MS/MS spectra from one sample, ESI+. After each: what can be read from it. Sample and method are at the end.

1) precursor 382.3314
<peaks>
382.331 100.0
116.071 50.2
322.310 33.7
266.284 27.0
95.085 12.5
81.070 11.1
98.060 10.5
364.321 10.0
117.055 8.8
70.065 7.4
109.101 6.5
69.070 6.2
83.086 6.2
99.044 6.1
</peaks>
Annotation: Composition C23H44NO3+; not identified further. Estimated probability 0.98. It comes off at 7.5 min.
Peak assignments: m/z 382.331 C23H44NO3+ precursor; m/z 364.321 C23H42NO2+; m/z 322.310 C21H40NO+; m/z 266.284 C18H36N+; m/z 117.055 C5H9O3+; m/z 116.071 C5H10NO2+; m/z 109.101 C8H13+; m/z 99.044 C5H7O2+; m/z 98.060 C5H8NO+; m/z 95.085 C7H11+; m/z 83.086 C6H11+; m/z 81.070 C6H9+; m/z 70.065 C4H8N+; m/z 69.070 C5H9+

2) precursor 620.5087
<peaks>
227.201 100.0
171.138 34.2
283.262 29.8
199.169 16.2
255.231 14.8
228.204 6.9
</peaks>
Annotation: Composition C34H70NO8+; not identified further. Likely class: Fatty Acyls. Estimated probability 0.96. It comes off at 9.4 min.
Peak assignments: m/z 283.262 C18H35O2+; m/z 255.231 C16H31O2+; m/z 227.201 C14H27O2+; m/z 199.169 C12H23O2+; m/z 171.138 C10H19O2+

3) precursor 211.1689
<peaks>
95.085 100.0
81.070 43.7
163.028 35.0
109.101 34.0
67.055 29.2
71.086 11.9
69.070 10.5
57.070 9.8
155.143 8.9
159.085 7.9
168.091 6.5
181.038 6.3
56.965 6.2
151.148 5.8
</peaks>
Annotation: Composition C13H23O2+; not identified further. Estimated probability 0.99. It comes off at 5.8 min.
Peak assignments: m/z 155.143 C10H19O+; m/z 151.148 C11H19+; m/z 109.101 C8H13+; m/z 95.085 C7H11+; m/z 81.070 C6H9+; m/z 71.086 C5H11+; m/z 69.070 C5H9+; m/z 67.055 C5H7+; m/z 57.070 C4H9+

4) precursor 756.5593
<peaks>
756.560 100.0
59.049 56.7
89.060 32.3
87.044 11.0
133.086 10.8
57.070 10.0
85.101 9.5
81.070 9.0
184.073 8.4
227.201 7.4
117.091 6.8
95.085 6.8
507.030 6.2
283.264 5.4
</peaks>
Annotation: [M+Na]+ of HexCer 34:0;O4, C40H79NO10. Another ion of the same compound would help confirm this. Estimated probability 0.91. It comes off at 8.9 min.
Peak assignments: m/z 756.560 C40H79NNaO10+ precursor; m/z 283.264 C18H35O2+; m/z 227.201 C14H27O2+; m/z 117.091 C6H13O2+; m/z 95.085 C7H11+; m/z 87.044 C4H7O2+; m/z 85.101 C6H13+; m/z 81.070 C6H9+; m/z 59.049 C3H7O+; m/z 57.070 C4H9+

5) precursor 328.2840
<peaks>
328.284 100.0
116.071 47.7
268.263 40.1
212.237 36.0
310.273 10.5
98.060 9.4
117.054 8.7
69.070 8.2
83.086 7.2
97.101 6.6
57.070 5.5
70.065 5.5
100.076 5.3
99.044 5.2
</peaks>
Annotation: Composition C19H38NO3+; not identified further. Estimated probability 0.95. It comes off at 6.6 min.
Peak assignments: m/z 328.284 C19H38NO3+ precursor; m/z 310.273 C19H36NO2+; m/z 268.263 C17H34NO+; m/z 212.237 C14H30N+; m/z 117.054 C5H9O3+; m/z 116.071 C5H10NO2+; m/z 100.076 C5H10NO+; m/z 99.044 C5H7O2+; m/z 98.060 C5H8NO+; m/z 97.101 C7H13+; m/z 83.086 C6H11+; m/z 70.065 C4H8N+; m/z 69.070 C5H9+; m/z 57.070 C4H9+

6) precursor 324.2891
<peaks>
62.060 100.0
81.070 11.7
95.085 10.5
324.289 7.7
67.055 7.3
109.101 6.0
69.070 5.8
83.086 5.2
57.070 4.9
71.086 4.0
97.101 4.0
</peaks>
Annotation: [M+H]+ of NAE 18:2, C20H37NO2. Estimated probability 0.97. It comes off at 6.8 min.
Peak assignments: m/z 324.289 C20H38NO2+ precursor; m/z 109.101 C8H13+; m/z 97.101 C7H13+; m/z 95.085 C7H11+; m/z 83.086 C6H11+; m/z 81.070 C6H9+; m/z 71.086 C5H11+; m/z 69.070 C5H9+; m/z 67.055 C5H7+; m/z 62.060 C2H8NO+; m/z 57.070 C4H9+

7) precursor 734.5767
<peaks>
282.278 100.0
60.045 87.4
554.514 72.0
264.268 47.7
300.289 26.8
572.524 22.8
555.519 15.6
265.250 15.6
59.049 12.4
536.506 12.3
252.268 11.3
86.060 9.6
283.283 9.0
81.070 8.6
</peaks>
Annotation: Likely formula C40H79NO10 ([M+H]+, ion C40H80NO10+). Estimated probability 0.99. It comes off at 8.9 min.
Peak assignments: m/z 572.524 C34H70NO5+; m/z 554.514 C34H68NO4+; m/z 300.289 C18H38NO2+; m/z 282.278 C18H36NO+; m/z 264.268 C18H34N+; m/z 252.268 C17H34N+; m/z 86.060 C4H8NO+; m/z 81.070 C6H9+; m/z 60.045 C2H6NO+; m/z 59.049 C3H7O+

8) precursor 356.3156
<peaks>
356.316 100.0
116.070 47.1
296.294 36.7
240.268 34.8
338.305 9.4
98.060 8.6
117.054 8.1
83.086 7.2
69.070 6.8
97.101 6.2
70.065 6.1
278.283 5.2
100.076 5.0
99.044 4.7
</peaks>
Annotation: Tentative composition C21H42NO3+. Estimated probability 0.81. It comes off at 7.4 min.
Peak assignments: m/z 356.316 C21H42NO3+ precursor; m/z 338.305 C21H40NO2+; m/z 296.294 C19H38NO+; m/z 278.283 C19H36N+; m/z 240.268 C16H34N+; m/z 117.054 C5H9O3+; m/z 116.070 C5H10NO2+; m/z 100.076 C5H10NO+; m/z 99.044 C5H7O2+; m/z 98.060 C5H8NO+; m/z 97.101 C7H13+; m/z 83.086 C6H11+; m/z 70.065 C4H8N+; m/z 69.070 C5H9+

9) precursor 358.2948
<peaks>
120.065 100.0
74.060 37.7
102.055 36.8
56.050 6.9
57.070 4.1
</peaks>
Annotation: Level 2: Thr-C16:0 | C20H39NO4 | [M+H]+ | CCCCCCCCCCCCCCCC(=O)NC(C(=O)O)C(C)O Alternative with the same formula: CCCCCCCCCCCCCCCC(=O)NC(CCO)C(=O)O. It comes off at 6.9 min.
Peak assignments: m/z 120.065 C4H10NO3+; m/z 102.055 C4H8NO2+; m/z 74.060 C3H8NO+; m/z 57.070 C4H9+; m/z 56.050 C3H6N+

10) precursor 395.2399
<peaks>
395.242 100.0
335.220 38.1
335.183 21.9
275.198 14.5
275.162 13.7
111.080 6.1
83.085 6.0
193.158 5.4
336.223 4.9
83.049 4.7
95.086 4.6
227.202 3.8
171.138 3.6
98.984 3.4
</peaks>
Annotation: Likely formula C20H36O6 ([M+Na]+, ion C20H36NaO6+). Estimated probability 0.98. It comes off at 5.8 min.
Peak assignments: m/z 395.242 C20H36NaO6+ precursor; m/z 335.220 C18H32NaO4+; m/z 335.183 C17H28NaO5+; m/z 275.198 C16H28NaO2+; m/z 275.162 C15H24NaO3+; m/z 193.158 C13H21O+; m/z 171.138 C10H19O2+; m/z 111.080 C7H11O+; m/z 95.086 C7H11+; m/z 83.085 C6H11+; m/z 83.049 C5H7O+

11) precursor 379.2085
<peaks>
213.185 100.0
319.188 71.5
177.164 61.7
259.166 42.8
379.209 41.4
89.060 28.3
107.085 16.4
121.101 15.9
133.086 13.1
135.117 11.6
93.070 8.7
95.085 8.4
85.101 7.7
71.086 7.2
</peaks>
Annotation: Likely formula C19H32O6 ([M+Na]+, ion C19H32NaO6+). Estimated probability 0.93. It comes off at 6.2 min.
Peak assignments: m/z 379.209 C19H32NaO6+ precursor; m/z 319.188 C17H28NaO4+; m/z 259.166 C15H24NaO2+; m/z 213.185 C13H25O2+; m/z 177.164 C13H21+; m/z 135.117 C10H15+; m/z 121.101 C9H13+; m/z 107.085 C8H11+; m/z 95.085 C7H11+; m/z 93.070 C7H9+; m/z 89.060 C4H9O2+; m/z 85.101 C6H13+; m/z 71.086 C5H11+

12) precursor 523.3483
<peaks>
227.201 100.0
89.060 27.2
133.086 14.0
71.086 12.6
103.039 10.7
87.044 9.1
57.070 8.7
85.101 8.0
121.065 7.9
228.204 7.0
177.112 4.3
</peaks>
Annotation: Composition C26H51O10+; not identified further. Estimated probability 0.98. It comes off at 6.6 min.
Peak assignments: m/z 227.201 C14H27O2+; m/z 177.112 C8H17O4+; m/z 121.065 C8H9O+; m/z 103.039 C4H7O3+; m/z 89.060 C4H9O2+; m/z 87.044 C4H7O2+; m/z 85.101 C6H13+; m/z 71.086 C5H11+; m/z 57.070 C4H9+

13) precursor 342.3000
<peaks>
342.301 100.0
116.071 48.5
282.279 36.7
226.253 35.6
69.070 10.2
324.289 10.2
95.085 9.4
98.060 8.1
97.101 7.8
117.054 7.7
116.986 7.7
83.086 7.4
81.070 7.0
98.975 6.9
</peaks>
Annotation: Composition C20H40NO3+; not identified further. Estimated probability 0.97. It comes off at 7.0 min.
Peak assignments: m/z 342.301 C20H40NO3+ precursor; m/z 324.289 C20H38NO2+; m/z 282.279 C18H36NO+; m/z 226.253 C15H32N+; m/z 117.054 C5H9O3+; m/z 116.071 C5H10NO2+; m/z 98.060 C5H8NO+; m/z 97.101 C7H13+; m/z 95.085 C7H11+; m/z 83.086 C6H11+; m/z 81.070 C6H9+; m/z 69.070 C5H9+

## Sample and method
Species: Homo sapiens
MS platform: Q Exactive
Study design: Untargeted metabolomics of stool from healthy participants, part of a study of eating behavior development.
Clinical group: healthy
Extract: ethanol-water (9:1)
Material: stool
Method: C18 RP-UHPLC, Q Exactive, positive mode
Dataset: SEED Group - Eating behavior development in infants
Tags: Metabolomics
Repository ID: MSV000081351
